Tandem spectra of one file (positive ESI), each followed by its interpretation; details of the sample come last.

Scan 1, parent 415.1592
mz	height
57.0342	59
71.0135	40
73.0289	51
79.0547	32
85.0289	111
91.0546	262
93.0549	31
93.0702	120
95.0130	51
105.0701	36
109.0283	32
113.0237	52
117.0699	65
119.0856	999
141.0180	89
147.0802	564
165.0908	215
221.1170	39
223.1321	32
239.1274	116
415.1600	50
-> Assigned ions: 239.1274 C13H19O4+, 165.0908 C10H13O2+, 147.0802 C10H11O+, 119.0856 C9H11+, 93.0702 C7H9+, 91.0546 C7H7+. Ion formula C19H27O10+; adduct and structure open. Estimated probability 0.99. CE 27.5.

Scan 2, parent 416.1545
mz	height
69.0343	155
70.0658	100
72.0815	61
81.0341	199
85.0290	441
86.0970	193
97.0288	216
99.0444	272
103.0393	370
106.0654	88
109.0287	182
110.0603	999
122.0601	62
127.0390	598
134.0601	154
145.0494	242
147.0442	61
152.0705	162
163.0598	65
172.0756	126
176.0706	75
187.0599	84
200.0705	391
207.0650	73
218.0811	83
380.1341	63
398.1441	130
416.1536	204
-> Ion formula C18H26NO10+; adduct and structure open. Class: Saccharolipids. Estimated probability 1.00. CE 27.5.

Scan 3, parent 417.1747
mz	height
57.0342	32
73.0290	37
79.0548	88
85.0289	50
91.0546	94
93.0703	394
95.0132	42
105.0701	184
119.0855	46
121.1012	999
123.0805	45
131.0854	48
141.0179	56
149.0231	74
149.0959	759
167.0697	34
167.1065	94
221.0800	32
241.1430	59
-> Ion formula C19H29O10+; adduct and structure open. Estimated probability 1.00. CE 27.5.

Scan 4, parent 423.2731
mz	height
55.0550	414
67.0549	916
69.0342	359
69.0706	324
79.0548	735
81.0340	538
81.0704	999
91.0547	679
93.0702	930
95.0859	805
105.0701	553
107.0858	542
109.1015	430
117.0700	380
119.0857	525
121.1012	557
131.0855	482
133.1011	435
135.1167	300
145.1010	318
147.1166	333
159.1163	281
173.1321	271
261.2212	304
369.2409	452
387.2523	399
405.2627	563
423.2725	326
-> Assigned ions: 95.0859 C7H11+, 93.0702 C7H9+, 81.0704 C6H9+, 67.0549 C5H7+. Ion formula C24H39O6+; adduct and structure open. Estimated probability 0.99. CE 27.5.

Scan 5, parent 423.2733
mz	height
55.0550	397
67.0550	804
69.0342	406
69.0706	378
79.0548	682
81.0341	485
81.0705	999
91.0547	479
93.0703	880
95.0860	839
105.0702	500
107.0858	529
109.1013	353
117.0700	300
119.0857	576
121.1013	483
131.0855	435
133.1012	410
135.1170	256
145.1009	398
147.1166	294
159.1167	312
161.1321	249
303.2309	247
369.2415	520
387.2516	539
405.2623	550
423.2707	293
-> Assigned ions: 119.0857 C9H11+, 95.0860 C7H11+, 93.0703 C7H9+, 81.0705 C6H9+, 79.0548 C6H7+, 67.0550 C5H7+. Ion formula C24H39O6+; adduct and structure open. Estimated probability 0.99. CE 27.5.

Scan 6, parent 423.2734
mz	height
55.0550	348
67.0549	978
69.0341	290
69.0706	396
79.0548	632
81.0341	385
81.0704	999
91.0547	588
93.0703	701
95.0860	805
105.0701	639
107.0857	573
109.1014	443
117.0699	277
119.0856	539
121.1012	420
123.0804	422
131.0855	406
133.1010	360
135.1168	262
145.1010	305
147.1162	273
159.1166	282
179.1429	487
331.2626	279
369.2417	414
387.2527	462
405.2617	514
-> Ion formula C24H39O6+; adduct and structure open. Estimated probability 0.99. CE 27.5.

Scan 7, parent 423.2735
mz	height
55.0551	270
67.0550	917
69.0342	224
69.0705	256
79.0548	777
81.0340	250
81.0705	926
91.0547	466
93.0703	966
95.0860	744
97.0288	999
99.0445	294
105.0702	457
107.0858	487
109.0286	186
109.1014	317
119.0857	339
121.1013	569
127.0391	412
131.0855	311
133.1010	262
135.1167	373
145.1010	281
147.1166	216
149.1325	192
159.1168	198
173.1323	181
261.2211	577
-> Ion formula C24H39O6+; adduct and structure open. Estimated probability 0.98. CE 27.5.

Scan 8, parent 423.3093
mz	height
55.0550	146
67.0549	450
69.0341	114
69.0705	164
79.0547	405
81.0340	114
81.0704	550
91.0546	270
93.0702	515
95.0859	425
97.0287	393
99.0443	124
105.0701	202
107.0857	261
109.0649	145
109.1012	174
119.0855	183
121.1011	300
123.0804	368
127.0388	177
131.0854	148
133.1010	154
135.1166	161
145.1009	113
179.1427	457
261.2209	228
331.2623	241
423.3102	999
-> Ion formula C25H43O5+; adduct and structure open. Estimated probability 0.98. CE 27.5.

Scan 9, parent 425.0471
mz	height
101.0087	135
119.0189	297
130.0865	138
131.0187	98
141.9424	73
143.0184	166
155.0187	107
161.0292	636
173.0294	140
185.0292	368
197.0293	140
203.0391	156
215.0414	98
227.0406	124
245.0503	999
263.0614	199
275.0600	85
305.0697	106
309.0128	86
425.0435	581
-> Not annotated. CE 27.5.

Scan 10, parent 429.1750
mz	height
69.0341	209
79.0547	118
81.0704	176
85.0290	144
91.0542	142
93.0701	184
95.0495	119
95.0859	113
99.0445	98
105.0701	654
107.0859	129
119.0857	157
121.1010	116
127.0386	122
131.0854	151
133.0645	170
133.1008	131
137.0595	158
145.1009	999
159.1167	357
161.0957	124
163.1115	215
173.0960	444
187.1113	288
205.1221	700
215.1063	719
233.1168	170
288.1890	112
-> C20H29O10+; most likely C20H28O10 as [M+H]+. No structure assigned. Estimated probability 0.85. CE 27.5.

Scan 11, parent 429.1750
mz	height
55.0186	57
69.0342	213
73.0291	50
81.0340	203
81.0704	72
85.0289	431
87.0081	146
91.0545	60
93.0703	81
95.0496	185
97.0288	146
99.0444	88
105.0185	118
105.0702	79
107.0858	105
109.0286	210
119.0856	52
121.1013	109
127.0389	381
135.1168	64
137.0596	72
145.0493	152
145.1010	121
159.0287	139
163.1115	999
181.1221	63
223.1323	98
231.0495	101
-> C20H29O10+; most likely C20H28O10 as [M+H]+. No structure assigned. Estimated probability 0.93. CE 27.5.

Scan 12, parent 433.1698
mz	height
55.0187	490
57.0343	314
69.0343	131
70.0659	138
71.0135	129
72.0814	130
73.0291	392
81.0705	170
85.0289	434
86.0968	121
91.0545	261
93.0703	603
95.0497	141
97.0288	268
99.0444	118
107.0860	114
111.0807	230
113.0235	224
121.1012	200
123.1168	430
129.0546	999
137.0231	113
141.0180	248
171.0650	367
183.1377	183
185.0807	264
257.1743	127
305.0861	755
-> Formula only (level 4): C19H28O11, [M+H]+. CE 27.5.

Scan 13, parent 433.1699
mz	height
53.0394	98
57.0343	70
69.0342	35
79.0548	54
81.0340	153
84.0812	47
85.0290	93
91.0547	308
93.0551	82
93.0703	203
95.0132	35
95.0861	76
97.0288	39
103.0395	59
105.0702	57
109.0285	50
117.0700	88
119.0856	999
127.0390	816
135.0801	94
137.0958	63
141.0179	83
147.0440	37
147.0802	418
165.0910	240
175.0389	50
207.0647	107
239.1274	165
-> C19H29O11+; most likely C19H28O11 as [M+H]+. No structure assigned. Estimated probability 0.76. CE 27.5.

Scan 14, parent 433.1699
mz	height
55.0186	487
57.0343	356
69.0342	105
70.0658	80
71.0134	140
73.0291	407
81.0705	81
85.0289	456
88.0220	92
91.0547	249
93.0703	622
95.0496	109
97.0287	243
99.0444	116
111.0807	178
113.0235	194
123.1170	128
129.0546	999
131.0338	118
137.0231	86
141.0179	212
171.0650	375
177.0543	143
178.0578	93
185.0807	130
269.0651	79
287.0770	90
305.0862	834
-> C19H29O11+; most likely C19H28O11 as [M+H]+. No structure assigned. Estimated probability 0.78. CE 27.5.

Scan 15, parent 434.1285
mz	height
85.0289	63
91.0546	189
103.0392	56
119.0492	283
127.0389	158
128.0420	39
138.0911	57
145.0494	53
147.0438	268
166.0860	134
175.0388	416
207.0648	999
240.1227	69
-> Assigned ions: 207.0648 C11H11O4+, 175.0388 C10H7O3+, 119.0492 C8H7O+. Ion formula C17H24NO12+; adduct and structure open. Class: Organooxygen compounds. Estimated probability 0.99. CE 27.5.

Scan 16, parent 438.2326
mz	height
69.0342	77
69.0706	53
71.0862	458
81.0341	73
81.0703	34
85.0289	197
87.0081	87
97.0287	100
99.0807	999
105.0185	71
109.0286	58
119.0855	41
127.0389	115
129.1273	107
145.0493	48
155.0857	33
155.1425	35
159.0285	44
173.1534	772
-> C19H36NO10+; most likely C19H32O10 as [M+NH4]+. No structure assigned. Estimated probability 0.97. CE 27.5.

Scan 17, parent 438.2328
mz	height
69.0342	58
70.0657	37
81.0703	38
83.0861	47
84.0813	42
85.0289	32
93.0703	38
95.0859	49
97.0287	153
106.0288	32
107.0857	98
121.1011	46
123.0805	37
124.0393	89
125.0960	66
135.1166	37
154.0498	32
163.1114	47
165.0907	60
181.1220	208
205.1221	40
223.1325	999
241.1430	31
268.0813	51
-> Assigned ions: 223.1325 C13H19O3+, 181.1220 C11H17O2+, 107.0857 C8H11+, 97.0287 C5H5O2+. C19H36NO10+; most likely C19H32O10 as [M+NH4]+. No structure assigned. Estimated probability 0.98. CE 27.5.

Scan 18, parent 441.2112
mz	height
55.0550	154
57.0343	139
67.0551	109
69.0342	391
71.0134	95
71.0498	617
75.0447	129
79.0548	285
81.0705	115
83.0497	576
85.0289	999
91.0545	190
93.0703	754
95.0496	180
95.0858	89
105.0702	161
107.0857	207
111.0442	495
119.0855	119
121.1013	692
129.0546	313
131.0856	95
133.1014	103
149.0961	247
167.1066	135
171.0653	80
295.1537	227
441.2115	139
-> Main product ions: 93.0703 C7H9+, 85.0289 C4H5O2+. Ion formula C22H33O9+; adduct and structure open. Estimated probability 0.98. CE 27.5.

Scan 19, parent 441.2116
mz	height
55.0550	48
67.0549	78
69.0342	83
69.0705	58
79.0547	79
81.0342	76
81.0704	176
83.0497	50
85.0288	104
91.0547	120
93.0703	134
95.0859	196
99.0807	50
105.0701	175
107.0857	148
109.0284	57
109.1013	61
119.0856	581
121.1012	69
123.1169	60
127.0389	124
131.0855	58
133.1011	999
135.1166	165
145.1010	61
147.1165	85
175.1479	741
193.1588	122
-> Best ion formula, uncertain: C22H33O9+. Estimated probability 0.78. CE 27.5.

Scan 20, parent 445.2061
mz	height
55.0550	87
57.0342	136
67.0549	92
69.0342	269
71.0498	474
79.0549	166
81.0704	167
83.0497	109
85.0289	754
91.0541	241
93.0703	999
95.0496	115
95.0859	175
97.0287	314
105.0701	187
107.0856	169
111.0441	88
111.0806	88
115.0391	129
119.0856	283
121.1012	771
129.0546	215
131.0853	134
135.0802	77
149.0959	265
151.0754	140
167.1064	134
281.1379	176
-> Main product ions: 121.1012 C9H13+, 93.0703 C7H9+, 85.0289 C4H5O2+, 71.0498 C4H7O+. Ion formula C21H33O10+; adduct and structure open. Estimated probability 0.97. CE 27.5.

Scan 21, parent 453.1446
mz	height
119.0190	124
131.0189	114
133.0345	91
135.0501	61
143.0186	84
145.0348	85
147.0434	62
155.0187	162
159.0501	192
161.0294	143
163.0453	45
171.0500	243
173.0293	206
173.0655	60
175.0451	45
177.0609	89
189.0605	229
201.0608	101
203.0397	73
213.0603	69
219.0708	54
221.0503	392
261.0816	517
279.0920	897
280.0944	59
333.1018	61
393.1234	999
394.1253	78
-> Not annotated. CE 27.5.

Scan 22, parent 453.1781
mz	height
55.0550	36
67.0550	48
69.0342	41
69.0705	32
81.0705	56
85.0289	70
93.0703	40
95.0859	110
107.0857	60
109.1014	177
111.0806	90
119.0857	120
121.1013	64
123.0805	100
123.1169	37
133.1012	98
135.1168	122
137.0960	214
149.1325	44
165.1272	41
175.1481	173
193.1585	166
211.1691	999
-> Ion formula C19H33O10S+; adduct and structure open. Class: Fatty Acyls. Estimated probability 1.00. CE 27.5.

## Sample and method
Source given for the study: Pithecellobium dulce
Instrument: Q Exactive
Dataset: Reference metabolome of Pithecellobium dulce, several tissues, redundant spectra removed
